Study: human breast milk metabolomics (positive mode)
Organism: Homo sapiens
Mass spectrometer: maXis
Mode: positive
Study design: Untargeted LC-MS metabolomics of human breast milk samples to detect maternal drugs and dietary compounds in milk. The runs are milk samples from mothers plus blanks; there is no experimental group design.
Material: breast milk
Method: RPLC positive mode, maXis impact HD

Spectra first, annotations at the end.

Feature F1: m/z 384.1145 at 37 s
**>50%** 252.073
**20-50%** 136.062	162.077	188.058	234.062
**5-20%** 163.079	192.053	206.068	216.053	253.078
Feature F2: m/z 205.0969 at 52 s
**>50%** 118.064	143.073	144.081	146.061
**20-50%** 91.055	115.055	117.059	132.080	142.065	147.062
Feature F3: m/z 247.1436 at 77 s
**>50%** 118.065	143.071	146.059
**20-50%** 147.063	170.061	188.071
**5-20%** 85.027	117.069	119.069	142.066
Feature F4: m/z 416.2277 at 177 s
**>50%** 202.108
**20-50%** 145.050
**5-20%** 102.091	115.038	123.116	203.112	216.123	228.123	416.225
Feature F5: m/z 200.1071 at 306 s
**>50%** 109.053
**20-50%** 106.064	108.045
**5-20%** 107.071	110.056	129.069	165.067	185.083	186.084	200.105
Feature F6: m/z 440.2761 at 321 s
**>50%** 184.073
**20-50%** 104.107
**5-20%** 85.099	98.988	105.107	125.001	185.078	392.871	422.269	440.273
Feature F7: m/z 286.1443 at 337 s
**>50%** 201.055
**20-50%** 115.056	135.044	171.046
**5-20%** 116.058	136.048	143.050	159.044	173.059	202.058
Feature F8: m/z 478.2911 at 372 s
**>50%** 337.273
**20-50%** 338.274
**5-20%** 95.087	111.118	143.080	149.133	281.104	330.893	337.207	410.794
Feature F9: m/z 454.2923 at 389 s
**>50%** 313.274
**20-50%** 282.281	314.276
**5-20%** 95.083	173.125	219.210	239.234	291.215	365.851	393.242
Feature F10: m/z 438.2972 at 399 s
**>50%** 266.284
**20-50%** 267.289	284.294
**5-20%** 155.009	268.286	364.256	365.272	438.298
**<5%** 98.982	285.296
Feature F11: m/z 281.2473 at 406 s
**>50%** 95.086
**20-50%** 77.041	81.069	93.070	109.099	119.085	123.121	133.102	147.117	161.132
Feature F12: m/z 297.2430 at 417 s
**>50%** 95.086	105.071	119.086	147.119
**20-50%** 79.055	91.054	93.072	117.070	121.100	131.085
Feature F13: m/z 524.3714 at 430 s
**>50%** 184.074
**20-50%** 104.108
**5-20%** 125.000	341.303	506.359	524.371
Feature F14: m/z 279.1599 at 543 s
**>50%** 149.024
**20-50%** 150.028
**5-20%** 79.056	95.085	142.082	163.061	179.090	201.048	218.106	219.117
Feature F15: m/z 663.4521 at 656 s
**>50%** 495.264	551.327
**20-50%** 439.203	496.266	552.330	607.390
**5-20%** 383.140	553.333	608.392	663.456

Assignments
F1 (384.1145): [M+H]+ of C14H17N5O8. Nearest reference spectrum S-N6-succinyladenosine, OCC1OC(n2cnc3c(NC(CC(=O)O)C(=O)O)ncnc32)C(O)C1O; the fit is partial, so an isomer is as likely. (Purine nucleosides).
Assigned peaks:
  192.053: C7H6N5O2+
  216.053: C9H6N5O2+
  252.073: C9H10N5O4+
F2 (205.0969): Formula C11H12N2O2, ion [M+H]+. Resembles Tryptophan (c1ccc2c(CC(N)C(=O)O)c[nH]c2c1) but not peak for peak; possibly an isomer. Compound class: Organoheterocyclic compounds > Indoles and derivatives.
Assigned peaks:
  91.055: C7H7+
  115.055: C9H7+ (loss of C2H6N2O2)
  118.064: C8H8N+ (loss of C3H5NO2)
  132.080: C9H10N+ (loss of C2H3NO2)
  142.065: C10H8N+ (loss of CH5NO2)
  144.081: C10H10N+ (loss of CH3NO2)
  146.061: C9H8NO+ (loss of C2H5NO)
F3 (247.1436): Ion formula C14H19N2O2+; adduct and structure open. Class: Carboxylic acids and derivatives.
Assigned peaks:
  85.027: C4H5O2+
  117.069: C9H9+
  118.065: C8H8N+
  142.066: C10H8N+
  146.059: C9H8NO+
  170.061: C11H8NO+ (loss of C3H11NO)
  188.071: C11H10NO2+ (loss of C3H9N)
F4 (416.2277): Likely formula C20H33NO8 ([M+H]+, ion C20H34NO8+).
Assigned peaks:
  102.091: C5H12NO+
  115.038: C5H7O3+
  123.116: C9H15+
  145.050: C6H9O4+
  202.108: C9H16NO4+
  216.123: C10H18NO4+
  228.123: C11H18NO4+
  416.225: C20H34NO8+ precursor
Chance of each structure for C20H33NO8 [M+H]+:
  COC(=O)CCC(=O)OC1CC(C)(C)N(CCOC(=O)CCC(=O)O)C(C)(C)C1 (in silico), p=21%
  none of these, p=79%
F5 (200.1071): Likely formula C13H13NO ([M+H]+, ion C13H14NO+).
Assigned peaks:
  106.064: C7H8N+ (loss of C6H6O)
  108.045: C6H6NO+ (loss of C7H8)
  129.069: C10H9+ (loss of C3H5NO)
  200.105: C13H14NO+ precursor
Chance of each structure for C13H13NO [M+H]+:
  p-(p-Toluidino)phenol, Cc1ccc(Nc2ccc(O)cc2)cc1, p=10%
  3-(4-methylanilino)phenol, Cc1ccc(Nc2cccc(O)c2)cc1, p=4%
  none of these, p=86%
F6 (440.2761): Level 3: LPC 12:0 | C20H42NO7P | [M+H]+.
Assigned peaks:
  104.107: C5H14NO+
  125.001: C2H6O4P+
  184.073: C5H15NO4P+
  422.269: C20H41NO6P+ (loss of H2O)
  440.273: C20H43NO7P+ precursor
F7 (286.1443): C17H19NO3, [M+H]+: Piperine or an isomer (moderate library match). O=C(C=CC=Cc1ccc2c(c1)OCO2)N1CCCCC1. (Alkaloids and derivatives).
Assigned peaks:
  115.056: C9H7+
  135.044: C8H7O2+
  143.050: C10H7O+
  159.044: C10H7O2+
  171.046: C11H7O2+
  173.059: C11H9O2+
  201.055: C12H9O3+ (loss of C5H11N)
F8 (478.2911): Fragments are those of a lysophosphatidylethanolamine. Mass fits LPE 18:2, C23H44NO7P, as [M+H]+. Double-bond position and branching are not determined.
Assigned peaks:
  95.087: C7H11+
  111.118: C8H15+
  149.133: C11H17+
  337.273: C21H37O3+
F9 (454.2923): Level 3: LPE 16:0 | C21H44NO7P | [M+H]+. The spectrum gives chain length, not branching or attachment site.
Assigned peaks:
  219.210: C16H27+
  282.281: C18H36NO+
  313.274: C19H37O3+
  393.242: C19H38O6P+ (loss of C2H7NO)
F10 (438.2972): Likely formula C21H44NO6P ([M+H]+, ion C21H45NO6P+). Class: Glycerophospholipids.
Assigned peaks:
  266.284: C18H36N+
  284.294: C18H38NO+
  438.298: C21H45NO6P+ precursor
F11 (281.2473): Ion formula C18H33O2+; adduct and structure open.
Assigned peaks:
  81.069: C6H9+
  93.070: C7H9+
  95.086: C7H11+
  119.085: C9H11+
  133.102: C10H13+
  147.117: C11H15+
F12 (297.2430): Ion formula C18H33O3+; adduct and structure open.
Assigned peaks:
  79.055: C6H7+
  91.054: C7H7+
  93.072: C7H9+
  95.086: C7H11+
  105.071: C8H9+
  117.070: C9H9+
  119.086: C9H11+
  121.100: C9H13+
  131.085: C10H11+
  147.119: C11H15+
F13 (524.3714): LPC 18:0, C26H54NO7P, [M+H]+; lysophosphatidylcholine by its class-specific fragments. The spectrum gives chain length, not branching or attachment site.
Assigned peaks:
  104.108: C5H14NO+
  125.000: C2H6O4P+
  184.074: C5H15NO4P+
  341.303: C21H41O3+
  506.359: C26H53NO6P+ (loss of H2O)
  524.371: C26H55NO7P+ precursor
F14 (279.1599): Ion formula C16H23O4+; adduct and structure open. Class: Benzene and substituted derivatives.
Assigned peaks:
  95.085: C7H11+
  149.024: C8H5O3+
F15 (663.4521): Putatively Tris(2,4-di-tert-butylphenyl)phosphate (C42H63O4P, [M+H]+): CC(C)(C)c1ccc(OP(=O)(Oc2ccc(C(C)(C)C)cc2C(C)(C)C)Oc2ccc(C(C)(C)C)cc2C(C)(C)C)c(C(C)(C)C)c1. Class: Organic acids and derivatives > Organic phosphoric acids and derivatives.
Assigned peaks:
  383.140: C22H24O4P+
  439.203: C26H32O4P+
  495.264: C30H40O4P+
  551.327: C34H48O4P+
  607.390: C38H56O4P+ (loss of C4H8)
  663.456: C42H64O4P+ precursor
